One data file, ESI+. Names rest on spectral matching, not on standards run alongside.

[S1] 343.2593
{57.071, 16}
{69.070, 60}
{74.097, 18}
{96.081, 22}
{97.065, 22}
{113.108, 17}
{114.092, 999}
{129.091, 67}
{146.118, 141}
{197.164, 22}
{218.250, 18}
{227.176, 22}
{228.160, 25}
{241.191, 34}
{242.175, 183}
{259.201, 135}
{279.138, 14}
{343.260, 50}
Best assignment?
C18H35N2O4+; most likely C18H34N2O4 as [M+H]+. No structure assigned. Likely class: Fatty Acyls. Eluted at 375 s.
Peaks: 69.070: C5H9+; 114.092: C6H12NO+; 129.091: C7H13O2+; 146.118: C7H16NO2+; 242.175: C13H24NO3+; 259.201: C13H27N2O3+; 343.260: precursor

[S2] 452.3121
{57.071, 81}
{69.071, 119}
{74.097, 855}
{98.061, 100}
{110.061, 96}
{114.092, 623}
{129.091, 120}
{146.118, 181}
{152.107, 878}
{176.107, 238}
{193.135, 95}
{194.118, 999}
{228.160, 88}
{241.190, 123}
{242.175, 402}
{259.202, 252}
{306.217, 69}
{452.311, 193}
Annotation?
The ion is C24H42N3O5+. Eluted at 376 s.
Peaks: 57.071: C4H9+; 69.071: C5H9+; 74.097: C4H12N+; 98.061: C5H8NO+; 110.061: C6H8NO+; 114.092: C6H12NO+; 129.091: C7H13O2+; 146.118: C7H16NO2+; 152.107: C9H14NO+; 176.107: C11H14NO+; 193.135: C11H17N2O+; 194.118: C11H16NO2+; 228.160: C12H22NO3+; 242.175: C13H24NO3+; 259.202: C13H27N2O3+; 452.311: precursor

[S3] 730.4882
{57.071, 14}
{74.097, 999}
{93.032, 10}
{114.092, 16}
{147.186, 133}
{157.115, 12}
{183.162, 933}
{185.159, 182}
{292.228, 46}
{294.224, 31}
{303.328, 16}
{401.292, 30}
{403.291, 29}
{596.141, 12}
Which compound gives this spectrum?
Unknown. Eluted at 379 s.

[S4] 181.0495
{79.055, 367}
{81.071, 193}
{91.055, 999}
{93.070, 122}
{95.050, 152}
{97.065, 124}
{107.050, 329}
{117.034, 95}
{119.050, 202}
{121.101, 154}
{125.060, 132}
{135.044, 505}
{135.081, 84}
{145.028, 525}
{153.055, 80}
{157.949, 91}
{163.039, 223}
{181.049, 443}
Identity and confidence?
The ion is C9H9O4+. Eluted at 385 s.
Peaks: 79.055: C6H7+; 81.071: C6H9+; 91.055: C7H7+; 93.070: C7H9+; 95.050: C6H7O+; 97.065: C6H9O+; 107.050: C7H7O+; 117.034: C8H5O+; 119.050: C8H7O+; 125.060: C7H9O2+; 135.044: C8H7O2+; 145.028: C9H5O2+; 153.055: C8H9O3+; 163.039: C9H7O3+; 181.049: precursor

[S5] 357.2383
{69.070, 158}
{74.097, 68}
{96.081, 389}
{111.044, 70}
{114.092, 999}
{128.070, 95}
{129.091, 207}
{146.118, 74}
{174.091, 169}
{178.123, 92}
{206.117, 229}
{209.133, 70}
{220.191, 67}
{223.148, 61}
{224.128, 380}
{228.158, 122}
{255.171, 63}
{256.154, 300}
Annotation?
The ion is C18H33N2O5+. Eluted at 392 s.
Peaks: 69.070: C5H9+; 74.097: C4H12N+; 96.081: C6H10N+; 111.044: C6H7O2+; 114.092: C6H12NO+; 128.070: C6H10NO2+; 129.091: C7H13O2+; 146.118: C7H16NO2+; 174.091: C11H12NO+; 178.123: C11H16NO+; 209.133: C16H17+; 220.191: C11H26NO3+; 223.148: C17H19+; 224.128: C12H18NO3+; 255.171: C13H23N2O3+; 256.154: C13H22NO4+

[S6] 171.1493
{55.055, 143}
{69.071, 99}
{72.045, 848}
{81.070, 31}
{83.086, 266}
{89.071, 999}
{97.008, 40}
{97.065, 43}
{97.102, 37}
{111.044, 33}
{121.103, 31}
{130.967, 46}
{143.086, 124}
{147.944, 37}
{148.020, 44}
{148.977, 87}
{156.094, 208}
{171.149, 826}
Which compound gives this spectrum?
C9H19N2O+; most likely C9H18N2O as [M+H]+. No structure assigned. Eluted at 393 s.
Peaks: 55.055: C4H7+; 69.071: C5H9+; 72.045: C3H6NO+; 83.086: C6H11+; 89.071: C3H9N2O+; 97.065: C6H9O+; 171.149: precursor
Structure candidates for C9H18N2O [M+H]+, most likely first: 3-Cyclohexyl-1,1-dimethylurea, CN(C)C(=O)NC1CCCCC1 (0.49); something else (0.51)

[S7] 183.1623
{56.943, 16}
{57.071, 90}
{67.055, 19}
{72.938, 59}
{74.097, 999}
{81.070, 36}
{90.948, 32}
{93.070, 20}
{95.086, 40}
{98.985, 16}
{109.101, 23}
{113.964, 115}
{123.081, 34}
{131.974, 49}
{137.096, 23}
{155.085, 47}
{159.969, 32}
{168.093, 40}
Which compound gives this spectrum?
Not annotated. Eluted at 394 s.

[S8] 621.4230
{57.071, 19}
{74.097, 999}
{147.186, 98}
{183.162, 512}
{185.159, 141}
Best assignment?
No confident match or formula. Eluted at 394 s.

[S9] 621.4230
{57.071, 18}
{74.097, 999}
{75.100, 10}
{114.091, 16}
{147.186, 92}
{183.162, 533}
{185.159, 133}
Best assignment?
No confident match or formula. Eluted at 400 s.

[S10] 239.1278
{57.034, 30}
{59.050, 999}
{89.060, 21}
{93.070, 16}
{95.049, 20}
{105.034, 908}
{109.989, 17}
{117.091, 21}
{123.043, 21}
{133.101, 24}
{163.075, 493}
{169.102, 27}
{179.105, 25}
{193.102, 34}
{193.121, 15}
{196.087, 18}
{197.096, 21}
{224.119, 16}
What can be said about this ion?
C13H19O4+; most likely C13H18O4 as [M+H]+. No structure assigned. Eluted at 405 s.
Peaks: 59.050: C3H7O+; 105.034: C7H5O+; 163.075: C10H11O2+
Structure candidates for C13H18O4 [M+H]+, most likely first: 2-[2-(2-methoxyethoxy)ethoxy]-1-phenylethanone, COCCOCCOCC(=O)c1ccccc1 (0.14); 1-(2-hydroxypropoxy)propan-2-yl benzoate, CC(O)COCC(C)OC(=O)c1ccccc1 (0.09); something else (0.77)

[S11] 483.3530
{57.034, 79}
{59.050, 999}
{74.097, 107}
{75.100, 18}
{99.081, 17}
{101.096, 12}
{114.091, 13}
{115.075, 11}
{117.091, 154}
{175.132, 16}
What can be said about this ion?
[M+H]+, C24H50O9, CC(O)COC(C)COC(C)COC(C)COC(C)COC(C)COC(C)COC(C)CO, PPG (8) [level 2] Isomers are not excluded. Class: Organic oxygen compounds > Organooxygen compounds. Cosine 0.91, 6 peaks. Eluted at 411 s.
Peaks: 57.034: C3H5O+; 59.050: C3H7O+; 99.081: C6H11O+; 101.096: C6H13O+; 115.075: C6H11O2+; 117.091: C6H13O2+

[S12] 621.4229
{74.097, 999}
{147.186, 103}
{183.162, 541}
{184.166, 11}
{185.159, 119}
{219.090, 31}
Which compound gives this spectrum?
Unassigned. Eluted at 411 s.

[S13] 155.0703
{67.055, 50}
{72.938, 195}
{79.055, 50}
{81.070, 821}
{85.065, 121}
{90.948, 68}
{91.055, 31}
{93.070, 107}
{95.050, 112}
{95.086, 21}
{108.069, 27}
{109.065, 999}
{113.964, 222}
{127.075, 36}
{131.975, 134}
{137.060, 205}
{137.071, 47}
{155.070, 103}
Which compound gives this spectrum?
C8H11O3+; most likely C8H10O3 as [M+H]+. No structure assigned. Eluted at 412 s.
Peaks: 67.055: C5H7+; 79.055: C6H7+; 81.070: C6H9+; 85.065: C5H9O+; 93.070: C7H9+; 95.050: C6H7O+; 109.065: C7H9O+; 137.060: C8H9O2+; 155.070: precursor

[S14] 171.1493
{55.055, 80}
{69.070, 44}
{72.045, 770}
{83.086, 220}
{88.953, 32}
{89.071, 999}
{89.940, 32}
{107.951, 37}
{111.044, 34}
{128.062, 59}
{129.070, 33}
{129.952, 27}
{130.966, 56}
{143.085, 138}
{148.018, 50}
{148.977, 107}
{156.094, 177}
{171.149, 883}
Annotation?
C9H19N2O+; most likely C9H18N2O as [M+H]+. No structure assigned. Eluted at 413 s.
Peaks: 55.055: C4H7+; 69.070: C5H9+; 72.045: C3H6NO+; 83.086: C6H11+; 89.071: C3H9N2O+; 171.149: precursor
Structure candidates for C9H18N2O [M+H]+, most likely first: 3-Cyclohexyl-1,1-dimethylurea, CN(C)C(=O)NC1CCCCC1 (0.49); something else (0.51)

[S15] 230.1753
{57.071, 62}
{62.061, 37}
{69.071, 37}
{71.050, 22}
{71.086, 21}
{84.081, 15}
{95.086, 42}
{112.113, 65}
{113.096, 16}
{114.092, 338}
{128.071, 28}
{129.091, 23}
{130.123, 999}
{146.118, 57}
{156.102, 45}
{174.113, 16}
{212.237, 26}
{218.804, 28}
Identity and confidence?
C12H24NO3+; most likely C12H23NO3 as [M+H]+. No structure assigned. Eluted at 422 s.
Peaks: 57.071: C4H9+; 95.086: C7H11+; 112.113: C7H14N+; 114.092: C6H12NO+; 130.123: C7H16NO+; 146.118: C7H16NO2+; 156.102: C8H14NO2+
Structure candidates for C12H23NO3 [M+H]+, most likely first: Icaridin, CCC(C)OC(=O)N1CCCCC1CCO (0.11); methyl 6-(pentanoylamino)hexanoate, CCCCC(=O)NCCCCCC(=O)OC (0.06); something else (0.83)

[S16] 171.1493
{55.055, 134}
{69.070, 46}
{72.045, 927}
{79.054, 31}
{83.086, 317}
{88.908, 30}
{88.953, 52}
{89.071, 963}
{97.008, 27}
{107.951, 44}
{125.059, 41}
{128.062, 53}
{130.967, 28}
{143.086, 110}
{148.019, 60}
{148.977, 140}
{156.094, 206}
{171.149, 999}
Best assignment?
C9H19N2O+; most likely C9H18N2O as [M+H]+. No structure assigned. Eluted at 424 s.
Peaks: 55.055: C4H7+; 69.070: C5H9+; 72.045: C3H6NO+; 83.086: C6H11+; 89.071: C3H9N2O+; 171.149: precursor
Structure candidates for C9H18N2O [M+H]+, most likely first: 3-Cyclohexyl-1,1-dimethylurea, CN(C)C(=O)NC1CCCCC1 (0.49); something else (0.51)

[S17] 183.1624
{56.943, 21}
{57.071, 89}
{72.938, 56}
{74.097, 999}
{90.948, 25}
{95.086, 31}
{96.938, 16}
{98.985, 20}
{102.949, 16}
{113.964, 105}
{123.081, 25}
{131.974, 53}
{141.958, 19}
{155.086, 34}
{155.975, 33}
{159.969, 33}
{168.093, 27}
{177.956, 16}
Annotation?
No annotation. Eluted at 428 s.

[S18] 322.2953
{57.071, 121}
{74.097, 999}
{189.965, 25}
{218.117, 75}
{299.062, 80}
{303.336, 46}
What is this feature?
No confident match or formula. Eluted at 428 s.

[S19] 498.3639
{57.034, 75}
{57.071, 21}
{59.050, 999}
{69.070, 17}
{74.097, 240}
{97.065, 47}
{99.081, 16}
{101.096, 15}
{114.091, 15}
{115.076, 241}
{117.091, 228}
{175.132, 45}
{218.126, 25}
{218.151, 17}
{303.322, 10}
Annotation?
The ion is C24H52NO9+. Likely class: Organooxygen compounds. Eluted at 433 s.
Peaks: 57.034: C3H5O+; 59.050: C3H7O+; 97.065: C6H9O+; 115.076: C6H11O2+; 117.091: C6H13O2+

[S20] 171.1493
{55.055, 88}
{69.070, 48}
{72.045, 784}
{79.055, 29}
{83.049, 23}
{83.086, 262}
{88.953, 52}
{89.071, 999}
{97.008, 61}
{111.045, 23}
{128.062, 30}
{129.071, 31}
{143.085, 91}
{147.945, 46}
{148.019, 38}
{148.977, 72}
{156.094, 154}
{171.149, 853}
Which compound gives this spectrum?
C9H19N2O+; most likely C9H18N2O as [M+H]+. No structure assigned. Eluted at 438 s.
Peaks: 55.055: C4H7+; 69.070: C5H9+; 72.045: C3H6NO+; 83.086: C6H11+; 89.071: C3H9N2O+; 171.149: precursor
Structure candidates for C9H18N2O [M+H]+, most likely first: 3-Cyclohexyl-1,1-dimethylurea, CN(C)C(=O)NC1CCCCC1 (0.49); something else (0.51)

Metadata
Source given for the study: environmental samples
Mass spectrometer: Q Exactive
Method: LC-MS/MS positive mode, Q Exactive
Material: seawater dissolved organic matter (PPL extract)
Setting: CTD cast seawater
Study: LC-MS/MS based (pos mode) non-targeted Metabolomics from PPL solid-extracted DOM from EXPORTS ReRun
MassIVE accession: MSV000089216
